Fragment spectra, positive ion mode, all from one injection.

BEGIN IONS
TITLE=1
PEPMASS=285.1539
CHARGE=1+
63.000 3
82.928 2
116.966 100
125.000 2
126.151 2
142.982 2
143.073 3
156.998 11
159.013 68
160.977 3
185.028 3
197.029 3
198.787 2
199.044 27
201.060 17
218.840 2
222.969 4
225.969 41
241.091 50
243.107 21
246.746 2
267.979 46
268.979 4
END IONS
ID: No annotation. RT 6.4 min.

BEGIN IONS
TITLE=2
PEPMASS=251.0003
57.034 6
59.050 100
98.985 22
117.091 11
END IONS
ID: No annotation. RT 6.5 min.

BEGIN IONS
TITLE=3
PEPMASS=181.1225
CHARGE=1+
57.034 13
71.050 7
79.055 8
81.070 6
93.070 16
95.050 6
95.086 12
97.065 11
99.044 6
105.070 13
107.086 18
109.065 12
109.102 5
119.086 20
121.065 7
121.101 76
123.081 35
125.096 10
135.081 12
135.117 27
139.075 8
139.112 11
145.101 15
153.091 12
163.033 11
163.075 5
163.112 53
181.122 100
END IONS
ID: Ion formula C11H17O2+; adduct and structure open. Estimated probability 1.00. RT 7.0 min.
Assigned peaks: m/z 57.034 C3H5O+; m/z 71.050 C4H7O+; m/z 79.055 C6H7+; m/z 81.070 C6H9+; m/z 93.070 C7H9+ (C4H8O2 lost); m/z 95.050 C6H7O+ (C5H10O lost); m/z 95.086 C7H11+ (C4H6O2 lost); m/z 97.065 C6H9O+ (C5H8O lost); m/z 99.044 C5H7O2+ (C6H10 lost); m/z 105.070 C8H9+ (C3H8O2 lost); m/z 107.086 C8H11+ (C3H6O2 lost); m/z 109.065 C7H9O+ (C4H8O lost); m/z 109.102 C8H13+ (C3H4O2 lost); m/z 119.086 C9H11+ (C2H6O2 lost); m/z 121.065 C8H9O+ (C3H8O lost); m/z 121.101 C9H13+ (C2H4O2 lost); m/z 123.081 C8H11O+ (C3H6O lost); m/z 125.096 C8H13O+ (C3H4O lost); m/z 135.081 C9H11O+ (C2H6O lost); m/z 135.117 C10H15+ (CH2O2 lost); m/z 139.075 C8H11O2+ (C3H6 lost); m/z 139.112 C9H15O+ (C2H2O lost); m/z 145.101 C11H13+ (2 H2O lost); m/z 153.091 C9H13O2+ (C2H4 lost); m/z 163.112 C11H15O+ (H2O lost); m/z 181.122 C11H17O2+ precursor

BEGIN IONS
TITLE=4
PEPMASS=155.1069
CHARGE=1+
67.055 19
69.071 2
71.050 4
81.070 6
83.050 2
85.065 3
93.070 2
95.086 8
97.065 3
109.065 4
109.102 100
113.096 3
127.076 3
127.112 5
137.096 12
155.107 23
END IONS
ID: Ion C9H15O2+, likely [M+H]+ of C9H14O2; structure open. Estimated probability 0.87. RT 7.0 min.
Assigned peaks: m/z 67.055 C5H7+ (C4H8O2 lost); m/z 81.070 C6H9+ (C3H6O2 lost); m/z 95.086 C7H11+ (C2H4O2 lost); m/z 109.065 C7H9O+ (C2H6O lost); m/z 109.102 C8H13+ (CH2O2 lost); m/z 127.112 C8H15O+ (CO lost); m/z 137.096 C9H13O+ (H2O lost); m/z 155.107 C9H15O2+ precursor

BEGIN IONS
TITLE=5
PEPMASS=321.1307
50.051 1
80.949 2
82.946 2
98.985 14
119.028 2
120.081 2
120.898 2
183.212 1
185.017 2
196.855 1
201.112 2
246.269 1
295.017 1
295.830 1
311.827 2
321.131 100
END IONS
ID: Unassigned. RT 7.1 min.

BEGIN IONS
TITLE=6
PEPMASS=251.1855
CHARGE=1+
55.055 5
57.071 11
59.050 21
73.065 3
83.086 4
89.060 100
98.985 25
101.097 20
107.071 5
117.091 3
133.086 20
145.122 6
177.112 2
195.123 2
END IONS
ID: Ion formula C12H27O5+; adduct and structure open. Estimated probability 1.00. RT 7.3 min.
Assigned peaks: m/z 55.055 C4H7+; m/z 57.071 C4H9+; m/z 59.050 C3H7O+; m/z 83.086 C6H11+; m/z 89.060 C4H9O2+; m/z 101.097 C6H13O+; m/z 107.071 C4H11O3+; m/z 133.086 C6H13O3+; m/z 145.122 C8H17O2+

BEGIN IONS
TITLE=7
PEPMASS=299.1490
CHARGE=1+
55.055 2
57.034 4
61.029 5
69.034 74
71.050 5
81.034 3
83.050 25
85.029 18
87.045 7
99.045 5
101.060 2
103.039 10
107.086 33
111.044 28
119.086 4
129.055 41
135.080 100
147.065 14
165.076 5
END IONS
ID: Ion C15H23O6+, likely [M+H]+ of C15H22O6; structure open. Estimated probability 0.98. RT 7.4 min.
Assigned peaks: m/z 57.034 C3H5O+; m/z 61.029 C2H5O2+; m/z 69.034 C4H5O+; m/z 71.050 C4H7O+; m/z 83.050 C5H7O+; m/z 85.029 C4H5O2+; m/z 87.045 C4H7O2+; m/z 99.045 C5H7O2+; m/z 103.039 C4H7O3+; m/z 107.086 C8H11+; m/z 111.044 C6H7O2+; m/z 129.055 C6H9O3+; m/z 135.080 C9H11O+; m/z 147.065 C6H11O4+; m/z 165.076 C6H13O5+
Ranked candidates for C15H22O6 [M+H]+: Cc1ccc(C2OCC(O)C(C(O)C(O)CO)O2)cc1C: 14%; Cc1ccc(C2OC(CO)C(O)C(C(O)CO)O2)cc1C: 11%; Cc1ccc(C2OCC(O)C(C(O)C(O)CO)O2)c(C)c1: 5%; none of these: 70%

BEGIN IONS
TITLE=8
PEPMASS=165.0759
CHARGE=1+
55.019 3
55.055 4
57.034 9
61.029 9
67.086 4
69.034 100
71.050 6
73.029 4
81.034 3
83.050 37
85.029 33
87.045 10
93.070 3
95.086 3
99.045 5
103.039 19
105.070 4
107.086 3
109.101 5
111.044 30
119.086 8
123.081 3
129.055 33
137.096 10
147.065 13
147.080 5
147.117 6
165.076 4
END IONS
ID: Ion formula C6H13O5+; adduct and structure open. Estimated probability 1.00. RT 7.5 min.
Assigned peaks: m/z 55.055 C4H7+; m/z 57.034 C3H5O+; m/z 61.029 C2H5O2+; m/z 69.034 C4H5O+ (C2H8O4 lost); m/z 71.050 C4H7O+ (C2H6O4 lost); m/z 83.050 C5H7O+ (CH6O4 lost); m/z 85.029 C4H5O2+ (C2H8O3 lost); m/z 87.045 C4H7O2+ (C2H6O3 lost); m/z 99.045 C5H7O2+ (CH6O3 lost); m/z 103.039 C4H7O3+ (C2H6O2 lost); m/z 111.044 C6H7O2+ (3 H2O lost); m/z 129.055 C6H9O3+ (2 H2O lost); m/z 147.065 C6H11O4+ (H2O lost); m/z 165.076 C6H13O5+ precursor

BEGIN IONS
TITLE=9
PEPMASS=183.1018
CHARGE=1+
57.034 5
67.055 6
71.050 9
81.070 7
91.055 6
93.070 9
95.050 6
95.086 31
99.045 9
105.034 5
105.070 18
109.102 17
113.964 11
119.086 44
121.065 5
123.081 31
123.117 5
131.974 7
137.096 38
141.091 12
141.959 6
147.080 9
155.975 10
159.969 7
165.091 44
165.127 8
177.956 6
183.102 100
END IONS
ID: Ion C10H15O3+, likely [M+H]+ of C10H14O3; structure open. Estimated probability 0.76. RT 7.6 min.
Assigned peaks: m/z 57.034 C3H5O+; m/z 67.055 C5H7+; m/z 71.050 C4H7O+; m/z 81.070 C6H9+; m/z 91.055 C7H7+ (C3H8O3 lost); m/z 93.070 C7H9+ (C3H6O3 lost); m/z 95.050 C6H7O+ (C4H8O2 lost); m/z 95.086 C7H11+ (C3H4O3 lost); m/z 99.045 C5H7O2+ (C5H8O lost); m/z 105.034 C7H5O+ (C3H10O2 lost); m/z 105.070 C8H9+ (C2H6O3 lost); m/z 109.102 C8H13+ (C2H2O3 lost); m/z 119.086 C9H11+ (CH2O2 + H2O lost); m/z 121.065 C8H9O+ (C2H6O2 lost); m/z 123.081 C8H11O+ (C2H4O2 lost); m/z 137.096 C9H13O+ (CH2O2 lost); m/z 141.091 C8H13O2+ (C2H2O lost); m/z 147.080 C10H11O+ (2 H2O lost); m/z 165.091 C10H13O2+ (H2O lost); m/z 183.102 C10H15O3+ precursor

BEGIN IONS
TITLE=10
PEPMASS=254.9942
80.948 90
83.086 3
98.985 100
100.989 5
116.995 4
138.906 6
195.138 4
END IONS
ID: Unknown. RT 19.3 min.

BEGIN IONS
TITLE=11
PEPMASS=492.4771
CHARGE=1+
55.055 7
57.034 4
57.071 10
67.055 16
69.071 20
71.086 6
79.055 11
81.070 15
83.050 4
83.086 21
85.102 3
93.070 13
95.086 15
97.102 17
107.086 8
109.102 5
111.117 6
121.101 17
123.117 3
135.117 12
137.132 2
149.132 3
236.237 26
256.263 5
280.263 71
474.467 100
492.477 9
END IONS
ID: Ion formula C32H62NO2+; adduct and structure open. Estimated probability 0.93. RT 20.0 min.
Assigned peaks: m/z 55.055 C4H7+; m/z 57.071 C4H9+; m/z 67.055 C5H7+; m/z 69.071 C5H9+; m/z 71.086 C5H11+; m/z 79.055 C6H7+; m/z 81.070 C6H9+; m/z 83.086 C6H11+; m/z 93.070 C7H9+; m/z 95.086 C7H11+; m/z 97.102 C7H13+; m/z 107.086 C8H11+; m/z 109.102 C8H13+; m/z 111.117 C8H15+; m/z 121.101 C9H13+; m/z 135.117 C10H15+; m/z 236.237 C16H30N+; m/z 280.263 C18H34NO+; m/z 474.467 C32H60NO+ (H2O lost); m/z 492.477 C32H62NO2+ precursor

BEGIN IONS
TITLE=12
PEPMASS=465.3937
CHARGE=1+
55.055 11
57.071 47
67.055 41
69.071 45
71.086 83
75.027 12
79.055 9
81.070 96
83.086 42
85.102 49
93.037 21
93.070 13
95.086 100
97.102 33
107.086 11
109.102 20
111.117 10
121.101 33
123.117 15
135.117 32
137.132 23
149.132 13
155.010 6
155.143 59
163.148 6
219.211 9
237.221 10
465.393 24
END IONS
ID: Ion formula C29H53O4+; adduct and structure open. Likely class: Glycerolipids. Estimated probability 0.96. RT 20.2 min.
Assigned peaks: m/z 55.055 C4H7+; m/z 57.071 C4H9+; m/z 67.055 C5H7+; m/z 69.071 C5H9+; m/z 71.086 C5H11+; m/z 79.055 C6H7+; m/z 81.070 C6H9+; m/z 83.086 C6H11+; m/z 85.102 C6H13+; m/z 93.070 C7H9+; m/z 95.086 C7H11+; m/z 97.102 C7H13+; m/z 107.086 C8H11+; m/z 109.102 C8H13+; m/z 111.117 C8H15+; m/z 121.101 C9H13+; m/z 123.117 C9H15+; m/z 135.117 C10H15+; m/z 137.132 C10H17+; m/z 149.132 C11H17+; m/z 155.143 C10H19O+; m/z 163.148 C12H19+; m/z 219.211 C16H27+; m/z 237.221 C16H29O+; m/z 465.393 C29H53O4+ precursor

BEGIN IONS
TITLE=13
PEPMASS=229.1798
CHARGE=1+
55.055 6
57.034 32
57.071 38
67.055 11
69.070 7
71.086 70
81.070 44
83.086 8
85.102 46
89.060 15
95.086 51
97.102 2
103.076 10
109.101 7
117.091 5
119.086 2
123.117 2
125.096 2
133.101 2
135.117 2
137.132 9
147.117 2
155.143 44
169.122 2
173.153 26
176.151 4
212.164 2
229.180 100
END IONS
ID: Ion formula C13H25O3+; adduct and structure open. Likely class: Glycerolipids. Estimated probability 1.00. RT 20.2 min.
Assigned peaks: m/z 55.055 C4H7+; m/z 57.034 C3H5O+; m/z 57.071 C4H9+; m/z 67.055 C5H7+; m/z 69.070 C5H9+; m/z 71.086 C5H11+; m/z 81.070 C6H9+; m/z 83.086 C6H11+; m/z 85.102 C6H13+; m/z 95.086 C7H11+; m/z 103.076 C5H11O2+; m/z 109.101 C8H13+; m/z 117.091 C6H13O2+; m/z 137.132 C10H17+ (C3H8O3 lost); m/z 155.143 C10H19O+ (C3H6O2 lost); m/z 173.153 C10H21O2+ (C3H4O lost); m/z 229.180 C13H25O3+ precursor

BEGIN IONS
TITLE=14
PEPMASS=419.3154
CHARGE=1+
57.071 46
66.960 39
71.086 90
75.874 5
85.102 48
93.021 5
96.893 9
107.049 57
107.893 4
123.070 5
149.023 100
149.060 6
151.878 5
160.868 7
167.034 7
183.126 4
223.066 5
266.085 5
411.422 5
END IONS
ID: Ion C26H43O4+, likely [M+H]+ of C26H42O4; structure open. Estimated probability 0.94. RT 20.2 min.
Assigned peaks: m/z 57.071 C4H9+; m/z 71.086 C5H11+; m/z 85.102 C6H13+; m/z 107.049 C7H7O+; m/z 149.023 C8H5O3+; m/z 149.060 C9H9O2+; m/z 167.034 C8H7O4+

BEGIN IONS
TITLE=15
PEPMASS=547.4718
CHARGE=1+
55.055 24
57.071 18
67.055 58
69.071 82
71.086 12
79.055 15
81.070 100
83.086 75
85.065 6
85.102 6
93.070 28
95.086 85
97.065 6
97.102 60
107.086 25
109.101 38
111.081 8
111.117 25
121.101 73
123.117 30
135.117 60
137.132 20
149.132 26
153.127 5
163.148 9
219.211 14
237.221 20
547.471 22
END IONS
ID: Ion formula C35H63O4+; adduct and structure open. Likely class: Glycerolipids. Estimated probability 0.99. RT 20.3 min.
Assigned peaks: m/z 55.055 C4H7+; m/z 57.071 C4H9+; m/z 67.055 C5H7+; m/z 69.071 C5H9+; m/z 71.086 C5H11+; m/z 79.055 C6H7+; m/z 81.070 C6H9+; m/z 83.086 C6H11+; m/z 85.065 C5H9O+; m/z 85.102 C6H13+; m/z 93.070 C7H9+; m/z 95.086 C7H11+; m/z 97.065 C6H9O+; m/z 97.102 C7H13+; m/z 107.086 C8H11+; m/z 109.101 C8H13+; m/z 111.081 C7H11O+; m/z 111.117 C8H15+; m/z 121.101 C9H13+; m/z 123.117 C9H15+; m/z 135.117 C10H15+; m/z 137.132 C10H17+; m/z 149.132 C11H17+; m/z 153.127 C10H17O+; m/z 163.148 C12H19+; m/z 219.211 C16H27+; m/z 237.221 C16H29O+; m/z 547.471 C35H63O4+ precursor

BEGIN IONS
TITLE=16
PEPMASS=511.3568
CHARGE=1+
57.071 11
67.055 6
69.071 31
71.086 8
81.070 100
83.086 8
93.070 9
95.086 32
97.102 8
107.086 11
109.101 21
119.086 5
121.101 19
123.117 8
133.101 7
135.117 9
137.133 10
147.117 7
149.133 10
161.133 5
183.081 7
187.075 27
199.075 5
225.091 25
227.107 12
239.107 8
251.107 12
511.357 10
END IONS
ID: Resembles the [M+H-H2O]+ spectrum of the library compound (CC(=O)c1ccc(C#CC2(O)CCC3(C)C(CCC4C3CCC3(C)C(C(C)=O)CCC43)C2)cc1, m/z 443.2945); the precursor differs by +C5H8. That gives C36H47O2+. The formula is firmer than the structure. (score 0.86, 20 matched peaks). RT 20.4 min.
Assigned peaks: m/z 67.055 C5H7+; m/z 69.071 C5H9+; m/z 81.070 C6H9+; m/z 93.070 C7H9+; m/z 95.086 C7H11+; m/z 107.086 C8H11+; m/z 109.101 C8H13+; m/z 119.086 C9H11+; m/z 121.101 C9H13+; m/z 123.117 C9H15+; m/z 133.101 C10H13+; m/z 135.117 C10H15+; m/z 137.133 C10H17+; m/z 147.117 C11H15+; m/z 149.133 C11H17+; m/z 161.133 C12H17+; m/z 183.081 C13H11O+; m/z 187.075 C12H11O2+; m/z 225.091 C15H13O2+; m/z 227.107 C15H15O2+; m/z 239.107 C16H15O2+; m/z 251.107 C17H15O2+; m/z 511.357 C36H47O2+ precursor

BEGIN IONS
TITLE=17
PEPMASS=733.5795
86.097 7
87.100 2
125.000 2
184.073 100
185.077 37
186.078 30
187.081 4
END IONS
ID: Unknown. RT 20.6 min.

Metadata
Species named by the depositors: Bathymodiolus antarcticus|1684310
Mass spectrometer: Q Exactive
Preparation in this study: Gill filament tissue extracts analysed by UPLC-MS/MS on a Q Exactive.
Material: gill filament
Study: MetaboLights MTBLS746 - GNPS Spatial metabolomics of in situ, host-microbe interactions (UPLC-MS/MS assay)
Repository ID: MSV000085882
